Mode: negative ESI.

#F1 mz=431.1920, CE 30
strong (>30%): 59.0139 [C2H3O2-] 87.0087 [C3H3O3-]
medium (5-30%): 371.2121 99.0455 [C5H7O2-]
Annotation: Ion formula C20H31O10-; adduct and structure open. It comes off at 16.5 min.

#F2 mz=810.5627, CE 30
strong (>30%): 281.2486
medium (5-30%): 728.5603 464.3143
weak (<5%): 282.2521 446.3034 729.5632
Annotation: Unknown. It comes off at 16.5 min.

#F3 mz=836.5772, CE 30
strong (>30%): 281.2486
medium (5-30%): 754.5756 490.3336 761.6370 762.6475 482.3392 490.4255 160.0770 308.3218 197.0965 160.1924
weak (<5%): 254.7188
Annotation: Not annotated. It comes off at 16.5 min.

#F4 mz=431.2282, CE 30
strong (>30%): 59.0139 [C2H3O2-] 87.0084 [C3H3O3-] 143.0716 [C7H11O3-]
medium (5-30%): 113.0603 [C6H9O2-] 213.0394 98.9239 98.8530
Annotation: Ion formula C21H35O9-; adduct and structure open. It comes off at 16.6 min.

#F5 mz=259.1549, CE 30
strong (>30%): 87.0087 [C3H3O3-] 59.0138 [C2H3O2-] 259.1536 [precursor]
medium (5-30%): 73.0294 [C3H5O2-] 57.0347 [C3H5O-] 64.8839
Annotation: Ion formula C13H23O5-; adduct and structure open. It comes off at 16.5 min.

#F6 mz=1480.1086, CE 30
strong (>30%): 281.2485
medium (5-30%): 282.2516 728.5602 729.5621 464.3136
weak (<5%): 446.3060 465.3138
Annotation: Unknown. It comes off at 16.6 min.

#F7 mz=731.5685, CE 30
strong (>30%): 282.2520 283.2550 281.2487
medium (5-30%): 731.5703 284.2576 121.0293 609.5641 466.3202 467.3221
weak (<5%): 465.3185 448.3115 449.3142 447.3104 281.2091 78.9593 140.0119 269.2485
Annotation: No confident match or formula. It comes off at 16.5 min.

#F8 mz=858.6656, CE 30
strong (>30%): 798.6465 [C46H88NO9- loss of C2H4O2] 618.5842 [C40H76NO3-] 636.5910 101.0246 [C4H5O3-] 119.0352 [C4H7O4-]
medium (5-30%): 113.0247 [C5H5O3-] 799.6503 619.5862 323.3328 [C22H43O-] 394.3682 [C25H48NO2-] 266.2499 [C17H32NO-] 137.1643
Annotation: C48H92NO11-; most likely C46H89NO9 as [M+CH3COO]-. No structure assigned. It comes off at 16.6 min.

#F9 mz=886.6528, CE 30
strong (>30%): 279.2326 [C18H31O2-] 281.2485 [C18H33O2-] 325.3114 [C21H41O2-]
medium (5-30%): 812.6143 309.2818 562.2809 323.2969 295.2658 627.6625 766.3226
Annotation: Lipid: PC 18:2_21:0 (C47H90NO8P, [M+CH3COO]-). It comes off at 16.5 min.

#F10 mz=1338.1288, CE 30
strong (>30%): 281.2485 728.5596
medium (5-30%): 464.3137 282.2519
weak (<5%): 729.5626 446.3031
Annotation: Unknown. It comes off at 16.6 min.

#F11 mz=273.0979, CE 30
strong (>30%): 59.0140 [C2H3O2-] 213.0781 273.0978 [precursor] 87.0089 [C3H3O3-]
medium (5-30%): 99.0453 [C5H7O2-] 129.9392
Annotation: Ion formula C12H17O7-; adduct and structure open. It comes off at 16.5 min.

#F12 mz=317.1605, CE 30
strong (>30%): 59.0139 [C2H3O2-] 99.0453 [C5H7O2-] 87.0088 [C3H3O3-] 317.1620 [precursor] 57.0346 [C3H5O-]
medium (5-30%): 58.0020
Annotation: Ion formula C15H25O7-; adduct and structure open. It comes off at 16.5 min.

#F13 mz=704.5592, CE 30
strong (>30%): 269.2487 [C17H33O2-] 241.2180 [C15H29O2-] 255.2332 [C16H31O2-] 704.5605 [precursor]
medium (5-30%): 256.2365 94.9812 452.3180 150.9205 98.0650 257.2415 242.2212
Annotation: C39H79NO7P-; most likely C39H80NO7P as [M-H]-. No structure assigned. Likely class: Glycerophospholipids. It comes off at 16.6 min.

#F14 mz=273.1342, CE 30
strong (>30%): 273.1358 [precursor] 213.0763 [C10H13O5- loss of C3H8O] 59.0139 [C2H3O2-] 87.0088 [C3H3O3-]
medium (5-30%): 169.0879 [C9H13O3-] 213.1480 245.1504
Annotation: Ion formula C13H21O6-; adduct and structure open. It comes off at 16.5 min.

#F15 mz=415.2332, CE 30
strong (>30%): 59.0138 [C2H3O2-]
medium (5-30%): 143.0717 [C7H11O3-] 87.0088 [C3H3O3-] 415.2336 [precursor] 312.1341 214.8145 205.8050 52.0431
Annotation: Ion formula C21H35O8-; adduct and structure open. It comes off at 16.5 min.

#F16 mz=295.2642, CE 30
strong (>30%): 295.2657 [precursor]
medium (5-30%): 139.0761 [C8H11O2-] 79.9592
Annotation: Ion formula C19H35O2-; adduct and structure open. May be an in-source fragment. It comes off at 16.5 min.

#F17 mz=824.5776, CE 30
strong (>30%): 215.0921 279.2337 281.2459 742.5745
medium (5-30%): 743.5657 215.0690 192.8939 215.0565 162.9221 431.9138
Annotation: Unassigned. It comes off at 16.5 min.

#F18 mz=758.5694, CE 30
strong (>30%): 281.2487 [C18H33O2-] 297.2799 [C19H37O2-]
medium (5-30%): 295.2643 [C19H35O2-] 758.5710 [precursor] 148.9525 282.2519 283.2643 [C18H35O2-]
weak (<5%): 267.2329 [C17H31O2-] 140.0118 [C2H7NO4P-] 494.3255 196.0380 298.2835
Annotation: Lipid: PE 18:1_19:0 (C42H82NO8P, [M-H]-). Double-bond positions are not determined. It comes off at 16.6 min.

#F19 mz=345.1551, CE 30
strong (>30%): 59.0137 [C2H3O2-]
medium (5-30%): 345.1562 [precursor] 87.0088 [C3H3O3-] 57.0345 [C3H5O-] 113.0613 [C6H9O2-]
Annotation: Ion formula C16H25O8-; adduct and structure open. It comes off at 16.5 min.

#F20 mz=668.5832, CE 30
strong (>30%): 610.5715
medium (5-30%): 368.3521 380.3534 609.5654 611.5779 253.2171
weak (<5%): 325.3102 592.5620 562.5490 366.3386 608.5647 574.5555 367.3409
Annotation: No confident match or formula. It comes off at 16.6 min.

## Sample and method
Organism or sample type: Caenorhabditis elegans
MS platform: Thermo Orbitrap ID-X Tribrid
Material: whole worms (day 1 adults)
Method: negative mode lipidomics, C18
Time: day 1 adult
Medium: NGM plates with OP50, 51 mM NaCl
Genotype: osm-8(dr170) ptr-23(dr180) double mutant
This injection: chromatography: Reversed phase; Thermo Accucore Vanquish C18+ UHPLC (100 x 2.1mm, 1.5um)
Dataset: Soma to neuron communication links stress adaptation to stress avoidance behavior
